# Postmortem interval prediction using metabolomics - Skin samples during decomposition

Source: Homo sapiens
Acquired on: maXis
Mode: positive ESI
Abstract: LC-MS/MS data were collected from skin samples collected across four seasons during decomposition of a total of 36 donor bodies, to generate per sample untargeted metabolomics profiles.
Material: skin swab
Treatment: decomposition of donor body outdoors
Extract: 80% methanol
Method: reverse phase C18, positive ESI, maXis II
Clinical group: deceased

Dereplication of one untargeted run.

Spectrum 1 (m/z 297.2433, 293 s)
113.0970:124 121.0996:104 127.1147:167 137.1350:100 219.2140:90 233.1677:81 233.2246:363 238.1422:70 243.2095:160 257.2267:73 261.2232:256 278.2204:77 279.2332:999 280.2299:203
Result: Ion formula C18H33O3+; adduct and structure open.
Annotated peaks: 279.2332 C18H31O2+ (H2O lost); 261.2232 C18H29O+ (2 H2O lost); 243.2095 C18H27+ (3 H2O lost); 233.2246 C17H29+ (CH2O2 + H2O lost); 121.0996 C9H13+ (C9H20O3 lost); 113.0970 C7H13O+ (C11H20O2 lost)

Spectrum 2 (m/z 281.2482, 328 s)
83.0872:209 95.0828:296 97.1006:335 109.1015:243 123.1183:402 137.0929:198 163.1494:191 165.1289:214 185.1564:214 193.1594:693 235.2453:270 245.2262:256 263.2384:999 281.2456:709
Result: Ion formula C18H33O2+; adduct and structure open.
Annotated peaks: 281.2456 precursor; 263.2384 C18H31O+ (H2O lost); 245.2262 C18H29+ (2 H2O lost); 193.1594 C13H21O+ (C5H12O lost); 165.1289 C11H17O+ (C7H16O lost); 163.1494 C12H19+ (C6H14O2 lost); 123.1183 C9H15+ (C9H18O2 lost); 109.1015 C8H13+ (C10H20O2 lost); 97.1006 C7H13+ (C11H20O2 lost); 83.0872 C6H11+ (C12H22O2 lost)

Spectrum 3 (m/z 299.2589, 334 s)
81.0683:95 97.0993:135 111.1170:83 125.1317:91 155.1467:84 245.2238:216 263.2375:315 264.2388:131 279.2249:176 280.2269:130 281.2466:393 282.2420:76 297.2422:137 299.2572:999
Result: Ion formula C18H35O3+; adduct and structure open.
Annotated peaks: 299.2572 precursor; 281.2466 C18H33O2+ (H2O lost); 263.2375 C18H31O+ (2 H2O lost); 245.2238 C18H29+ (3 H2O lost); 125.1317 C9H17+ (C9H18O3 lost); 111.1170 C8H15+ (C10H20O3 lost); 81.0683 C6H9+

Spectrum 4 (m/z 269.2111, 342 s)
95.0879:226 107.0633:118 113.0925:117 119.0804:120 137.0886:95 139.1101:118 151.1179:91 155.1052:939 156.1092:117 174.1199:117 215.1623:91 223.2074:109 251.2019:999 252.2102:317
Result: Ion formula C16H29O3+; adduct and structure open.
Annotated peaks: 251.2019 C16H27O2+ (H2O lost); 223.2074 C15H27O+ (CH2O2 lost); 215.1623 C12H23O3+ (C4H6 lost); 155.1052 C9H15O2+ (C7H14O lost); 139.1101 C9H15O+ (C7H14O2 lost)

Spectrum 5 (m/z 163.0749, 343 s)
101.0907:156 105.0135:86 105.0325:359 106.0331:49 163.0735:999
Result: Ion formula C10H11O2+; adduct and structure open. Possibly formed in the source.
Annotated peaks: 163.0735 precursor; 105.0325 C7H5O+ (C3H6O lost)

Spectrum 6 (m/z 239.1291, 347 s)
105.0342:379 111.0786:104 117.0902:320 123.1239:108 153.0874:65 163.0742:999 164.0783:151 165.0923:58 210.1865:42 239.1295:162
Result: C13H19O4+; most likely C13H18O4 as [M+H]+. No structure assigned. Class: Benzene and substituted derivatives.
Annotated peaks: 239.1295 precursor; 165.0923 C10H13O2+ (C3H6O2 lost); 163.0742 C10H11O2+ (C3H8O2 lost); 117.0902 C6H13O2+ (C7H6O2 lost); 105.0342 C7H5O+ (C6H14O3 lost)
Structure candidates for C13H18O4 [M+H]+, most likely first: 1-(2-hydroxypropoxy)propan-2-yl benzoate, CC(O)COCC(C)OC(=O)c1ccccc1: 0.30; 3-(3-hydroxypropoxy)propyl benzoate, O=C(OCCCOCCCO)c1ccccc1: 0.12; 2-(2-hydroxypropoxy)propyl benzoate, CC(O)COC(C)COC(=O)c1ccccc1: 0.06; 1-(1-hydroxypropan-2-yloxy)propan-2-yl benzoate, CC(CO)OCC(C)OC(=O)c1ccccc1: 0.06; 2-(1-hydroxypropan-2-yloxy)propyl benzoate, CC(CO)OC(C)COC(=O)c1ccccc1: 0.03; not listed: 0.43

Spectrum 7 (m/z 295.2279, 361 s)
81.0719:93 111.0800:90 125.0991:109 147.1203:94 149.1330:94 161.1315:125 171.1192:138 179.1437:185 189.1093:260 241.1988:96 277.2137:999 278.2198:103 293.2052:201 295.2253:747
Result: Ion formula C18H31O3+; adduct and structure open.
Annotated peaks: 295.2253 precursor; 277.2137 C18H29O2+ (H2O lost); 179.1437 C12H19O+ (C6H12O2 lost); 161.1315 C12H17+ (C6H14O3 lost); 149.1330 C11H17+ (C7H14O3 lost); 111.0800 C7H11O+ (C11H20O2 lost)

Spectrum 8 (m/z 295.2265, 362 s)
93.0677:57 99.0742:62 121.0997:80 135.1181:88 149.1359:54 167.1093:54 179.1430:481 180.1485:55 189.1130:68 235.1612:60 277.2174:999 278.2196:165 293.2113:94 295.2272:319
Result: C18H31O3+; most likely C18H30O3 as [M+H]+. No structure assigned.
Annotated peaks: 295.2272 precursor; 277.2174 C18H29O2+ (H2O lost); 179.1430 C12H19O+ (C6H12O2 lost); 135.1181 C10H15+ (C8H16O3 lost); 121.0997 C9H13+ (C9H18O3 lost)

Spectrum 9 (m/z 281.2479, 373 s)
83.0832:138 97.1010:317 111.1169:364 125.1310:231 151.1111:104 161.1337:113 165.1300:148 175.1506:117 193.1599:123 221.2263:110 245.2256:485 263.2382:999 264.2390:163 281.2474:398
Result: C18H33O2+; most likely C18H32O2 as [M+H]+. No structure assigned.
Annotated peaks: 281.2474 precursor; 263.2382 C18H31O+ (H2O lost); 245.2256 C18H29+ (2 H2O lost); 221.2263 C16H29+ (C2H4O2 lost); 193.1599 C13H21O+ (C5H12O lost); 151.1111 C10H15O+ (C8H18O lost); 125.1310 C9H17+ (C9H16O2 lost); 111.1169 C8H15+ (C10H18O2 lost); 97.1010 C7H13+ (C11H20O2 lost)

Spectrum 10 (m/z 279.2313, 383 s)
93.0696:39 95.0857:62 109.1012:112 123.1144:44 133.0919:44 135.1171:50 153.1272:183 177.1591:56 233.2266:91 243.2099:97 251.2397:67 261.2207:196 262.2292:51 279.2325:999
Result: Ion formula C18H31O2+; adduct and structure open.
Annotated peaks: 279.2325 precursor; 261.2207 C18H29O+ (H2O lost); 251.2397 C17H31O+ (CO lost); 243.2099 C18H27+ (2 H2O lost); 233.2266 C17H29+ (CH2O2 lost); 153.1272 C10H17O+ (C8H14O lost); 135.1171 C10H15+ (C8H16O2 lost); 109.1012 C8H13+ (C10H18O2 lost); 95.0857 C7H11+ (C11H20O2 lost); 93.0696 C7H9+ (C11H22O2 lost)

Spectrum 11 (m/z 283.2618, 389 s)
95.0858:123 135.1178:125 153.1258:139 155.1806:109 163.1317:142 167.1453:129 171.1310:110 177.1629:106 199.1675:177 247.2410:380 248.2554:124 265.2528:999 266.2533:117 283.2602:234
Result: Ion formula C18H35O2+; adduct and structure open.
Annotated peaks: 283.2602 precursor; 265.2528 C18H33O+ (H2O lost); 247.2410 C18H31+ (2 H2O lost); 199.1675 C12H23O2+ (C6H12 lost); 155.1806 C11H23+ (C7H12O2 lost); 153.1258 C10H17O+ (C8H18O lost); 135.1178 C10H15+ (C8H20O2 lost); 95.0858 C7H11+ (C11H24O2 lost)

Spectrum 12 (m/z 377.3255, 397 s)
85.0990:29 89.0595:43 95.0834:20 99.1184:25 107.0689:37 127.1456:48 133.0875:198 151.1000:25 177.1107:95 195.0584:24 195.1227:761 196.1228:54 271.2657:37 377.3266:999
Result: C21H45O5+; most likely C21H44O5 as [M+H]+. No structure assigned. Class: Organooxygen compounds.
Annotated peaks: 377.3266 precursor; 271.2657 C17H35O2+ (C4H10O3 lost); 195.1227 C8H19O5+ (C13H26 lost); 107.0689 C4H11O3+
Structure candidates for C21H44O5 [M+H]+, most likely first: 2-[2-[2-(2-tridecoxyethoxy)ethoxy]ethoxy]ethanol, CCCCCCCCCCCCCOCCOCCOCCOCCO: 0.43; 2-[2-[2-[2-(11-methyldodecoxy)ethoxy]ethoxy]ethoxy]ethanol, CC(C)CCCCCCCCCCOCCOCCOCCOCCO: 0.05; not listed: 0.52

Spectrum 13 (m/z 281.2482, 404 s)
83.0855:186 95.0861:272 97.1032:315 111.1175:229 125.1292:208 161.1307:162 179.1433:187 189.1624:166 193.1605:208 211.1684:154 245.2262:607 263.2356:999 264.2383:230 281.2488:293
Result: Ion formula C18H33O2+; adduct and structure open.
Annotated peaks: 281.2488 precursor; 263.2356 C18H31O+ (H2O lost); 245.2262 C18H29+ (2 H2O lost); 211.1684 C13H23O2+ (C5H10 lost); 193.1605 C13H21O+ (C5H12O lost); 179.1433 C12H19O+ (C6H14O lost); 111.1175 C8H15+ (C10H18O2 lost); 95.0861 C7H11+ (C11H22O2 lost); 83.0855 C6H11+ (C12H22O2 lost)

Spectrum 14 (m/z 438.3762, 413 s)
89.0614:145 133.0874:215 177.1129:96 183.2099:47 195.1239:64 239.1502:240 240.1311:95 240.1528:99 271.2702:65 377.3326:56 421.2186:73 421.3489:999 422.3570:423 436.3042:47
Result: C23H52NO6+; most likely C23H48O6 as [M+NH4]+. No structure assigned. Class: Organooxygen compounds.
Annotated peaks: 421.3489 C23H49O6+ (NH3 lost); 239.1502 C10H23O6+ (C13H29N lost); 195.1239 C8H19O5+; 183.2099 C13H27+
Structure candidates for C23H48O6 [M+NH4]+, most likely first: 2-[2-[2-[2-(2-tridecoxyethoxy)ethoxy]ethoxy]ethoxy]ethanol, CCCCCCCCCCCCCOCCOCCOCCOCCOCCO: 0.37; CCCCCCCCCCC(C)COCCOCCOCCOCCOCCO (in silico): 0.03; not listed: 0.60

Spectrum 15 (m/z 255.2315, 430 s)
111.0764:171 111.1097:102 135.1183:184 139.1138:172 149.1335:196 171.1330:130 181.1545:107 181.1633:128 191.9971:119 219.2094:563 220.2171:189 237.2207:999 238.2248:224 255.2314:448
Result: Ion formula C16H31O2+; adduct and structure open.
Annotated peaks: 255.2314 precursor; 237.2207 C16H29O+ (H2O lost); 219.2094 C16H27+ (2 H2O lost); 135.1183 C10H15+ (C6H16O2 lost)

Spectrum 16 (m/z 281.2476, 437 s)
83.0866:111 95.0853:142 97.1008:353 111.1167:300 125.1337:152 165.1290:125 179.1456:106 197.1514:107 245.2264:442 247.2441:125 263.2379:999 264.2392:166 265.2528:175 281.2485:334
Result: Ion formula C18H33O2+; adduct and structure open. Possibly formed in the source.
Annotated peaks: 281.2485 precursor; 263.2379 C18H31O+ (H2O lost); 245.2264 C18H29+ (2 H2O lost); 165.1290 C11H17O+ (C7H16O lost); 125.1337 C9H17+ (C9H16O2 lost); 111.1167 C8H15+ (C10H18O2 lost); 97.1008 C7H13+ (C11H20O2 lost); 95.0853 C7H11+ (C11H22O2 lost); 83.0866 C6H11+ (C12H22O2 lost)

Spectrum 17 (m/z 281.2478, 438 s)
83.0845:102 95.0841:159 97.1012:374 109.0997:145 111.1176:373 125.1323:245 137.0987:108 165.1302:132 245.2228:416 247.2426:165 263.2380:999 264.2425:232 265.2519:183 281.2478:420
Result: Ion formula C18H33O2+; adduct and structure open. Class: Fatty Acyls. Possibly formed in the source.
Annotated peaks: 281.2478 precursor; 263.2380 C18H31O+ (H2O lost); 125.1323 C9H17+ (C9H16O2 lost); 111.1176 C8H15+ (C10H18O2 lost); 109.0997 C8H13+ (C10H20O2 lost); 97.1012 C7H13+ (C11H20O2 lost); 95.0841 C7H11+ (C11H22O2 lost); 83.0845 C6H11+ (C12H22O2 lost)
